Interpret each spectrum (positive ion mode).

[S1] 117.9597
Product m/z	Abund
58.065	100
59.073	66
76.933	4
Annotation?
No confident match or formula. It comes off at 484 s.

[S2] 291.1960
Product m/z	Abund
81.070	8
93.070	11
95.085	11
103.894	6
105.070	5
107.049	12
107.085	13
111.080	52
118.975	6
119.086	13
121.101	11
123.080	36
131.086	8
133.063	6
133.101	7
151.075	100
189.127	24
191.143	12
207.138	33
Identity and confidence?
The ion is C18H27O3+. Estimated probability 0.97. It comes off at 517 s.
Peak formulas, by exact mass: 81.070 C6H9+; 93.070 C7H9+ (C11H18O3 lost); 95.085 C7H11+ (C11H16O3 lost); 105.070 C8H9+ (C10H18O3 lost); 107.049 C7H7O+ (C11H20O2 lost); 107.085 C8H11+ (C10H16O3 lost); 111.080 C7H11O+ (C11H16O2 lost); 119.086 C9H11+ (C9H16O3 lost); 121.101 C9H13+ (C9H14O3 lost); 123.080 C8H11O+ (C10H16O2 lost); 131.086 C10H11+ (C8H16O3 lost); 133.101 C10H13+ (C8H14O3 lost); 151.075 C9H11O2+ (C9H16O lost); 189.127 C13H17O+ (C5H10O2 lost); 191.143 C13H19O+ (C5H8O2 lost); 207.138 C13H19O2+ (C5H8O lost)

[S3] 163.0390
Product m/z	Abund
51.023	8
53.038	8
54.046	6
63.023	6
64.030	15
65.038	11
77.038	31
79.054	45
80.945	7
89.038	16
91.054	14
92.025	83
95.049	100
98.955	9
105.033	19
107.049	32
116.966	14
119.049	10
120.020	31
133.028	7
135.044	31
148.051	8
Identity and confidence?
The ion is C9H7O3+. Estimated probability 1.00. It comes off at 495 s.
Peak formulas, by exact mass: 51.023 C4H3+ (C5H4O3 lost); 63.023 C5H3+ (C4H4O3 lost); 64.030 C5H4+•; 65.038 C5H5+ (C4H2O3 lost); 77.038 C6H5+ (C3H2O3 lost); 79.054 C6H7+ (C3O3 lost); 89.038 C7H5+ (C2H2O3 lost); 91.054 C7H7+ (C2O3 lost); 92.025 C6H4O+•; 105.033 C7H5O+ (C2H2O2 lost); 107.049 C7H7O+ (C2O2 lost); 119.049 C8H7O+ (CO2 lost); 120.020 C7H4O2+•; 133.028 C8H5O2+ (CH2O lost); 135.044 C8H7O2+ (CO lost)

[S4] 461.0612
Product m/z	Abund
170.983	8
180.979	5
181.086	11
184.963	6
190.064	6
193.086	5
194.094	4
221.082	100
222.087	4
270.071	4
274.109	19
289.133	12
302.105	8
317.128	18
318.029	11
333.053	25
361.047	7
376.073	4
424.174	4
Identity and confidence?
Not annotated. It comes off at 497 s.

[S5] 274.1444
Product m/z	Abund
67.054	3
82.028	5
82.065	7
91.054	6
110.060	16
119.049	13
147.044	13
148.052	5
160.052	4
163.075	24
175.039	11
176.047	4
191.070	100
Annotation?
C16H20NO3+; most likely C16H19NO3 as [M+H]+. No structure assigned. Likely class: Cinnamic acids and derivatives. Estimated probability 0.97. It comes off at 518 s.
Peak formulas, by exact mass: 82.028 C4H4NO+ (C12H16O2 lost); 82.065 C5H8N+ (C11H12O3 lost); 91.054 C7H7+ (C9H13NO3 lost); 110.060 C6H8NO+ (C10H12O2 lost); 119.049 C8H7O+ (C8H13NO2 lost); 147.044 C9H7O2+ (C7H13NO lost); 163.075 C10H11O2+ (C6H9NO lost); 175.039 C10H7O3+ (C6H13N lost); 191.070 C11H11O3+ (C5H9N lost)
Candidates for C16H19NO3 [M+H]+, with the chance of each: COc1ccc(C=CC(=O)N2CC=CCC2)cc1OC (in silico) (0.19); none of these (0.81)

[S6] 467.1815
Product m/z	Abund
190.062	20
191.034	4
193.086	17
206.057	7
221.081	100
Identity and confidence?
The ion is C25H27N2O7+. Estimated probability 0.97. It comes off at 514 s.
Peak formulas, by exact mass: 190.062 C11H10O3+•; 193.086 C11H13O3+; 221.081 C12H13O4+

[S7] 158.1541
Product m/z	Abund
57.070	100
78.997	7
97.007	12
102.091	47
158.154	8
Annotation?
C9H20NO+; most likely C9H19NO as [M+H]+. No structure assigned. Estimated probability 0.92. It comes off at 510 s.
Peak formulas, by exact mass: 57.070 C4H9+ (C5H11NO lost); 102.091 C5H12NO+ (C4H8 lost); 158.154 precursor

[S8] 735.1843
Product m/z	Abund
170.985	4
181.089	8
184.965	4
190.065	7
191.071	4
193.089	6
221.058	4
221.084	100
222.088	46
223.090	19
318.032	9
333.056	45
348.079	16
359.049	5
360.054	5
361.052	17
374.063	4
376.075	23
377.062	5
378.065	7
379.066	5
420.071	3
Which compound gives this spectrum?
No annotation. It comes off at 494 s.

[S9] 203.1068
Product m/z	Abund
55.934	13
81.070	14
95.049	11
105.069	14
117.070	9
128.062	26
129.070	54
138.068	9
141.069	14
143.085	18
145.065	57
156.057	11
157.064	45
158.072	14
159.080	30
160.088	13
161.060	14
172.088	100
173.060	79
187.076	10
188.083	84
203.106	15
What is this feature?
The ion is C13H15O2+. Estimated probability 1.00. It comes off at 498 s.
Peak formulas, by exact mass: 81.070 C6H9+ (C7H6O2 lost); 95.049 C6H7O+ (C7H8O lost); 105.069 C8H9+ (C5H6O2 lost); 117.070 C9H9+ (C4H6O2 lost); 128.062 C10H8+•; 129.070 C10H9+ (C3H6O2 lost); 141.069 C11H9+ (C2H6O2 lost); 143.085 C11H11+ (C2H4O2 lost); 145.065 C10H9O+ (C3H6O lost); 156.057 C11H8O+•; 157.064 C11H9O+ (C2H6O lost); 158.072 C11H10O+•; 159.080 C11H11O+ (C2H4O lost); 160.088 C11H12O+•; 161.060 C10H9O2+ (C3H6 lost); 172.088 C12H12O+•; 173.060 C11H9O2+ (C2H6 lost); 187.076 C12H11O2+ (CH4 lost); 188.083 C12H12O2+•; 203.106 precursor

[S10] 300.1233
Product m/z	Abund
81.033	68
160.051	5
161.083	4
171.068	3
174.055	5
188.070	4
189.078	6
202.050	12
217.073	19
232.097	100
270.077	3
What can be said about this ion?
C17H18NO4+; most likely C17H17NO4 as [M+H]+. No structure assigned. Estimated probability 0.95. It comes off at 494 s.
Peak formulas, by exact mass: 81.033 C5H5O+; 174.055 C10H8NO2+ (C7H10O2 lost); 188.070 C11H10NO2+ (C6H8O2 lost); 202.050 C11H8NO3+ (C6H10O lost); 217.073 C12H11NO3+•; 232.097 C13H14NO3+ (C4H4O lost)

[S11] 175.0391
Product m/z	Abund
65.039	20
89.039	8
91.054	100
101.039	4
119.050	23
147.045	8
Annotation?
The ion is C10H7O3+. Possibly formed in the source. Estimated probability 1.00. It comes off at 495 s.
Peak formulas, by exact mass: 89.039 C7H5+ (C3H2O3 lost); 91.054 C7H7+ (C3O3 lost); 119.050 C8H7O+ (C2O2 lost); 147.045 C9H7O2+ (CO lost)

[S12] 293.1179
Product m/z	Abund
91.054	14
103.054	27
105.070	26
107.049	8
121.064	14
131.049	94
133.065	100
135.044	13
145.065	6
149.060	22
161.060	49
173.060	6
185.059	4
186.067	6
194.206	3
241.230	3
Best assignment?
The ion is C19H17O3+. Estimated probability 0.99. It comes off at 518 s.
Peak formulas, by exact mass: 91.054 C7H7+; 103.054 C8H7+ (C11H10O3 lost); 105.070 C8H9+ (C11H8O3 lost); 107.049 C7H7O+ (C12H10O2 lost); 121.064 C8H9O+ (C11H8O2 lost); 131.049 C9H7O+ (C10H10O2 lost); 133.065 C9H9O+ (C10H8O2 lost); 135.044 C8H7O2+ (C11H10O lost); 145.065 C10H9O+ (C9H8O2 lost); 149.060 C9H9O2+ (C10H8O lost); 161.060 C10H9O2+ (C9H8O lost); 173.060 C11H9O2+ (C8H8O lost); 185.059 C12H9O2+ (C7H8O lost)

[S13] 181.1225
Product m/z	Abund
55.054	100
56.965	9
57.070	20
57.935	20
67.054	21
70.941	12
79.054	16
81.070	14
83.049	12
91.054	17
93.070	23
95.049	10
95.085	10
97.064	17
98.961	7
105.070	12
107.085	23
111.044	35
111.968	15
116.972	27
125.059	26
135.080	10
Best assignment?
C11H17O2+; most likely C11H16O2 as [M+H]+. No structure assigned. Estimated probability 0.78. It comes off at 508 s.
Peak formulas, by exact mass: 55.054 C4H7+ (C7H10O2 lost); 57.070 C4H9+ (C7H8O2 lost); 67.054 C5H7+ (C6H10O2 lost); 79.054 C6H7+ (C5H10O2 lost); 81.070 C6H9+ (C5H8O2 lost); 83.049 C5H7O+ (C6H10O lost); 91.054 C7H7+ (C4H10O2 lost); 93.070 C7H9+ (C4H8O2 lost); 95.049 C6H7O+ (C5H10O lost); 95.085 C7H11+ (C4H6O2 lost); 97.064 C6H9O+ (C5H8O lost); 105.070 C8H9+ (C3H8O2 lost); 107.085 C8H11+ (C3H6O2 lost); 111.044 C6H7O2+ (C5H10 lost); 125.059 C7H9O2+ (C4H8 lost); 135.080 C9H11O+ (C2H6O lost)
Candidates for C11H16O2 [M+H]+, with the chance of each: Dihydroactinidiolide, CC1(C)CCCC2(C)OC(=O)C=C12 (0.05); 3,4-dimethyl-1-oxaspiro[4.5]dec-3-en-2-one, CC1=C(C)C2(CCCCC2)OC1=O (0.05); none of these (0.90)

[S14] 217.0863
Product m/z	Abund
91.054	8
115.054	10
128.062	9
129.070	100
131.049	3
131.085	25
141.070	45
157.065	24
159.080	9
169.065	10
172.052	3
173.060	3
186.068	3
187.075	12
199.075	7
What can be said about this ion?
The ion is C13H13O3+. Estimated probability 1.00. It comes off at 503 s.
Peak formulas, by exact mass: 91.054 C7H7+ (C6H6O3 lost); 115.054 C9H7+ (C4H6O3 lost); 129.070 C10H9+ (C3H4O3 lost); 131.085 C10H11+ (C3H2O3 lost); 141.070 C11H9+ (C2H4O3 lost); 157.065 C11H9O+ (C2H4O2 lost); 159.080 C11H11O+ (C2H2O2 lost); 169.065 C12H9O+ (CH4O2 lost); 187.075 C12H11O2+ (CH2O lost); 199.075 C13H11O2+ (H2O lost)
Candidates for C13H14O4 [M+H-H2O]+, with the chance of each: OCC1C(CO)C2c3cc4c(cc3C12)OCO4 (0.07); C=C1COCC1C(O)c1ccc2c(c1)OCO2 (0.07); C=C1COC(c2ccc3c(c2)OCO3)C1CO (0.06); OC1c2cc3c(cc2CC2COCC21)OCO3 (in silico) (0.04); none of these (0.76)

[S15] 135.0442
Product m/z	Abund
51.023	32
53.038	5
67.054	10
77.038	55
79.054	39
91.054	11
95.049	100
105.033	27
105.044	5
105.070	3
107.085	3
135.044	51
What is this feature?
The ion is C8H7O2+. Estimated probability 1.00. It comes off at 518 s.
Peak formulas, by exact mass: 51.023 C4H3+ (C4H4O2 lost); 53.038 C4H5+ (C4H2O2 lost); 77.038 C6H5+ (C2H2O2 lost); 79.054 C6H7+ (C2O2 lost); 91.054 C7H7+ (CO2 lost); 105.033 C7H5O+ (CH2O lost); 135.044 precursor

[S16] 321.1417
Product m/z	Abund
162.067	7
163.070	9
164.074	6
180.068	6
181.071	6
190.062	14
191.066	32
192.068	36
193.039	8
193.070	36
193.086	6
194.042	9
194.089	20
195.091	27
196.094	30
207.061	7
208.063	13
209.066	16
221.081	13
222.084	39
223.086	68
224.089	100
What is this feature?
Unknown. It comes off at 495 s.

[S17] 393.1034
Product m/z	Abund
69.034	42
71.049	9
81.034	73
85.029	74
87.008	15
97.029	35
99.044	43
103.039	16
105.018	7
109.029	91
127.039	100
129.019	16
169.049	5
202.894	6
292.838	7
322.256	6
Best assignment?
The ion is C15H21O12+. Estimated probability 0.98. It comes off at 485 s.
Peak formulas, by exact mass: 69.034 C4H5O+; 71.049 C4H7O+; 81.034 C5H5O+; 85.029 C4H5O2+; 87.008 C3H3O3+; 97.029 C5H5O2+; 99.044 C5H7O2+; 103.039 C4H7O3+; 105.018 C3H5O4+; 109.029 C6H5O2+; 127.039 C6H7O3+; 129.019 C5H5O4+; 169.049 C8H9O4+

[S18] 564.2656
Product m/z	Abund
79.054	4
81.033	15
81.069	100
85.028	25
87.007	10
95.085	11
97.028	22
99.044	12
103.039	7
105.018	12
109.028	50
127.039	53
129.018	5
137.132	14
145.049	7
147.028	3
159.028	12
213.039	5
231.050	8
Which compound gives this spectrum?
C25H42NO13+; most likely C25H38O13 as [M+NH4]+. No structure assigned. Estimated probability 0.99. It comes off at 485 s.
Peak formulas, by exact mass: 81.033 C5H5O+; 81.069 C6H9+; 85.028 C4H5O2+; 87.007 C3H3O3+; 95.085 C7H11+; 97.028 C5H5O2+; 99.044 C5H7O2+; 103.039 C4H7O3+; 105.018 C3H5O4+; 109.028 C6H5O2+; 127.039 C6H7O3+; 129.018 C5H5O4+; 137.132 C10H17+; 145.049 C6H9O4+; 159.028 C6H7O5+; 213.039 C9H9O6+; 231.050 C9H11O7+

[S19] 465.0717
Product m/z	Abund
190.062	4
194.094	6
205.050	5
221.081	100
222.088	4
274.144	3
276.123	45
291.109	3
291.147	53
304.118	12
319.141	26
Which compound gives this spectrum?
No confident match or formula. It comes off at 508 s.

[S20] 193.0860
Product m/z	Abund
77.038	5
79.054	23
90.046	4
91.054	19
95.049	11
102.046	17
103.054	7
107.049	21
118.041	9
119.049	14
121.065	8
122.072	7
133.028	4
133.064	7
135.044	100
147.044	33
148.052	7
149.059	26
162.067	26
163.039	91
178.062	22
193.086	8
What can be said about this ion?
The ion is C11H13O3+. Estimated probability 1.00. It comes off at 493 s.
Peak formulas, by exact mass: 77.038 C6H5+ (C5H8O3 lost); 79.054 C6H7+ (C5H6O3 lost); 91.054 C7H7+ (C4H6O3 lost); 95.049 C6H7O+ (C5H6O2 lost); 102.046 C8H6+•; 103.054 C8H7+ (C3H6O3 lost); 107.049 C7H7O+ (C4H6O2 lost); 119.049 C8H7O+ (C3H6O2 lost); 121.065 C8H9O+ (C3H4O2 lost); 133.028 C8H5O2+ (C3H8O lost); 133.064 C9H9O+ (C2H4O2 lost); 135.044 C8H7O2+ (C3H6O lost); 147.044 C9H7O2+ (C2H6O lost); 149.059 C9H9O2+ (C2H4O lost); 162.067 C10H10O2+•; 163.039 C9H7O3+ (C2H6 lost); 178.062 C10H10O3+•; 193.086 precursor

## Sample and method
Species: Piper fimbriulatum
Method: Orbitrap ID-X, LC-MS/MS
Study: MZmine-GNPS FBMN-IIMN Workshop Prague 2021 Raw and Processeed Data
